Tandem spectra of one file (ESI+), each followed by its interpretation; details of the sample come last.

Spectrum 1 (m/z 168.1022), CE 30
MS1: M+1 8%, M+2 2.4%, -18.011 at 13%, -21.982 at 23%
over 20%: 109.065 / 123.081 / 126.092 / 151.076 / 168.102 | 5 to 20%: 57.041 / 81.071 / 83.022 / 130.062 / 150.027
Likely formula C9H13NO2 ([M+H]+, ion C9H14NO2+). tR 0.0 min.
Candidates, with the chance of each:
- 0.48 Azaspirodecanedione, O=C1CC2(CCCC2)CC(=O)N1 as [M+H]+
- 0.12 p-Tolyl acetate, CC(=O)Oc1ccc(C)cc1 as [M+NH4]+
- 0.04 o-Tolyl acetate, CC(=O)Oc1ccccc1C as [M+NH4]+
- 0.36 none of these
Annotated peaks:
- 168.102 C9H14NO2+ precursor
- 151.076 C9H11O2+ (loss of NH3)
- 126.092 C7H12NO+ (loss of C2H2O)
- 123.081 C8H11O+ (loss of CH3NO)
- 109.065 C7H9O+ (loss of C2H5NO)
- 81.071 C6H9+ (loss of C3H5NO2)

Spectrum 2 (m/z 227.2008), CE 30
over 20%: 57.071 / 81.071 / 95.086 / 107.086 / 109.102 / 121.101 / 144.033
Composition C14H27O2+; not identified further. tR 0.1 min.
Candidates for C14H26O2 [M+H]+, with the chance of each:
- 0.17 9E-Dodecenyl acetate, CCC=CCCCCCCCCOC(C)=O
- 0.83 none of these
Annotated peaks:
- 121.101 C9H13+
- 109.102 C8H13+
- 107.086 C8H11+
- 95.086 C7H11+
- 81.071 C6H9+
- 57.071 C4H9+

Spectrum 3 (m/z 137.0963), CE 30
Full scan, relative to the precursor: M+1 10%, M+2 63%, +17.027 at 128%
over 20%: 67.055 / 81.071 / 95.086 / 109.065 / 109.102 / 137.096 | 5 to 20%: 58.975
Composition C9H13O+; not identified further. tR 0.1 min.
Candidates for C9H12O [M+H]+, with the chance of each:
- 0.05 4-Ethyl-2-methylphenol, CCc1ccc(O)c(C)c1
- 0.04 2-Ethyl-6-methylphenol, CCc1cccc(C)c1O
- 0.04 Cc1ccc(C(C)O)cc1
- 0.03 2-Ethyl-4-methylphenol, CCc1cc(C)ccc1O
- 0.84 none of these
Annotated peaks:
- 137.096 C9H13O+ precursor
- 109.102 C8H13+ (loss of CO)
- 109.065 C7H9O+ (loss of C2H4)
- 95.086 C7H11+ (loss of C2H2O)
- 81.071 C6H9+ (loss of C3H4O)
- 67.055 C5H7+ (loss of C4H6O)

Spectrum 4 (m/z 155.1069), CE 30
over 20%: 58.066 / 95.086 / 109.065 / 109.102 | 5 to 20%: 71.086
Likely formula C9H14O2 ([M+H]+, ion C9H15O2+). tR 0.1 min.
Annotated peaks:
- 109.102 C8H13+ (loss of CH2O2)
- 109.065 C7H9O+ (loss of C2H6O)
- 95.086 C7H11+ (loss of C2H4O2)
- 71.086 C5H11+ (loss of C4H4O2)

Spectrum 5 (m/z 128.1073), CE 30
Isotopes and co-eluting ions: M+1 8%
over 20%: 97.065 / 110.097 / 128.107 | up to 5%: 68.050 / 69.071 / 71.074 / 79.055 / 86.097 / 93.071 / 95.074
Composition C7H14NO+; not identified further. tR 0.2 min.
Annotated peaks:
- 128.107 C7H14NO+ precursor
- 110.097 C7H12N+ (loss of H2O)
- 97.065 C6H9O+ (loss of CH5N)
- 86.097 C5H12N+ (loss of C2H2O)
- 69.071 C5H9+ (loss of C2H5NO)
- 68.050 C4H6N+ (loss of C3H8O)

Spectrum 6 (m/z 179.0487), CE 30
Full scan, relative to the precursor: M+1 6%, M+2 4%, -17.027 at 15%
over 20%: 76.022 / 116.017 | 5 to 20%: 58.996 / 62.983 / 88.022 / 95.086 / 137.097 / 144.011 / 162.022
[M+H]+ of C5H10N2O3S. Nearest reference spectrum Cys-gly, NC(CS)C(O)=NCC(=O)O; the fit is partial, so an isomer is as likely. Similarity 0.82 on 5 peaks. tR 0.2 min.
Annotated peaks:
- 162.022 C5H8NO3S+ (loss of NH3)
- 144.011 C5H6NO2S+ (loss of H2O + NH3)
- 116.017 C4H6NOS+ (loss of CH5NO2)
- 76.022 C2H6NS+
- 58.996 C2H3S+

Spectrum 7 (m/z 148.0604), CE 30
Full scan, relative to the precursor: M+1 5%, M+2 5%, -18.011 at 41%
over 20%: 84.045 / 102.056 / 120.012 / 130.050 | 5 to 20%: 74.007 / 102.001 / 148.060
Level 2: glutamic acid | C5H9NO4 | [M+H]+ | NC(CCC(=O)O)C(=O)O. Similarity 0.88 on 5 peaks. tR 0.2 min.
Annotated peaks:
- 148.060 C5H10NO4+ precursor
- 130.050 C5H8NO3+ (loss of H2O)
- 102.056 C4H8NO2+ (loss of CH2O2)
- 84.045 C4H6NO+ (loss of CH2O2 + H2O)

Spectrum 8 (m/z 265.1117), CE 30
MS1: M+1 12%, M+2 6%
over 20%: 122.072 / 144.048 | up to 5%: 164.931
Composition C12H17N4OS+; not identified further. tR 0.2 min.
Annotated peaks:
- 144.048 C6H10NOS+
- 122.072 C6H8N3+

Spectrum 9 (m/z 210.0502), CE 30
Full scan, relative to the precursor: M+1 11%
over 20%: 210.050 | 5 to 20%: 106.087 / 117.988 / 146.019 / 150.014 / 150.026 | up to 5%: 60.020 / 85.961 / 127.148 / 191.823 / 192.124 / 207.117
Unknown. tR 0.2 min.

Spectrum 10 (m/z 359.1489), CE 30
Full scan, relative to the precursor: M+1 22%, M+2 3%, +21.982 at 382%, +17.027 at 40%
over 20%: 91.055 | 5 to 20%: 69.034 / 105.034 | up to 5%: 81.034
Likely formula C20H22O6 ([M+H]+, ion C20H23O6+). tR 0.3 min.
Candidates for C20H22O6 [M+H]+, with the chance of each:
- 0.30 OCC(O)C1OC(c2ccccc2)OC2COC(c3ccccc3)OC21
- 0.04 OC1COC(c2ccccc2)OC2COC(c3ccccc3)OC2C1O
- 0.03 OCC1OC(c2ccccc2)OC2C(CO)OC(c3ccccc3)OC12
- 0.03 OCC1OC(c2ccccc2)OC1C1OC(c2ccccc2)OC1CO
- 0.03 OCC1OC(c2ccccc2)OC(C2COC(c3ccccc3)O2)C1O
- 0.57 none of these
Annotated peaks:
- 105.034 C7H5O+
- 91.055 C7H7+
- 81.034 C5H5O+
- 69.034 C4H5O+

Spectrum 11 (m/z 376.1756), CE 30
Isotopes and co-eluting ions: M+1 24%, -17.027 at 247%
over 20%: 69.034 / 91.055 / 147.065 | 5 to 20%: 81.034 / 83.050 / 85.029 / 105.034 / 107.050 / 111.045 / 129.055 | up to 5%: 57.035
Likely formula C20H22O6 ([M+NH4]+, ion C20H26NO6+). tR 0.3 min.
Candidates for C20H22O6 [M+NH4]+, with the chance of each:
- 0.15 OCC(O)C1OC(c2ccccc2)OC2COC(c3ccccc3)OC21
- 0.09 OCC1OC(c2ccccc2)OC2C(CO)OC(c3ccccc3)OC12
- 0.06 OCC1OC(c2ccccc2)OCC(O)C2OC(c3ccccc3)OC12
- 0.05 OC1COC(c2ccccc2)OCC2OC(c3ccccc3)OC2C1O
- 0.05 OC1COC(c2ccccc2)OC(C2COC(c3ccccc3)O2)C1O
- 0.60 none of these
Annotated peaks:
- 147.065 C6H11O4+
- 129.055 C6H9O3+
- 111.045 C6H7O2+
- 107.050 C7H7O+
- 105.034 C7H5O+
- 91.055 C7H7+
- 85.029 C4H5O2+
- 83.050 C5H7O+
- 81.034 C5H5O+
- 69.034 C4H5O+

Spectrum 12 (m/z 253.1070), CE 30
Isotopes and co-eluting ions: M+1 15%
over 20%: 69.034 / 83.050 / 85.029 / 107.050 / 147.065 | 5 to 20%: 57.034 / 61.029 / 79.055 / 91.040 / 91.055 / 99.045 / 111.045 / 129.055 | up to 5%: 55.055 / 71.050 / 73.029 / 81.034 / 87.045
Likely formula C13H16O5 ([M+H]+, ion C13H17O5+). tR 0.3 min.
Candidates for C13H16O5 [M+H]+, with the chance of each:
- 0.34 OC1COC2COC(c3ccccc3)OC2C1O
- 0.05 OCC(O)C1OC(c2ccccc2)OC2COC21
- 0.61 none of these
Annotated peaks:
- 147.065 C6H11O4+
- 129.055 C6H9O3+
- 111.045 C6H7O2+
- 107.050 C7H7O+
- 99.045 C5H7O2+
- 91.055 C7H7+
- 91.040 C3H7O3+
- 85.029 C4H5O2+
- 83.050 C5H7O+
- 81.034 C5H5O+
- 79.055 C6H7+
- 71.050 C4H7O+
- 69.034 C4H5O+
- 61.029 C2H5O2+
- 57.034 C3H5O+
- 55.055 C4H7+

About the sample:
Source: Homo sapiens
MS platform: Thermo Q Exactive Orbitrap
Method: positive ion mode, C18 reversed phase
Extract: methanol
Strain: A375
Material: melanoma cells
Sample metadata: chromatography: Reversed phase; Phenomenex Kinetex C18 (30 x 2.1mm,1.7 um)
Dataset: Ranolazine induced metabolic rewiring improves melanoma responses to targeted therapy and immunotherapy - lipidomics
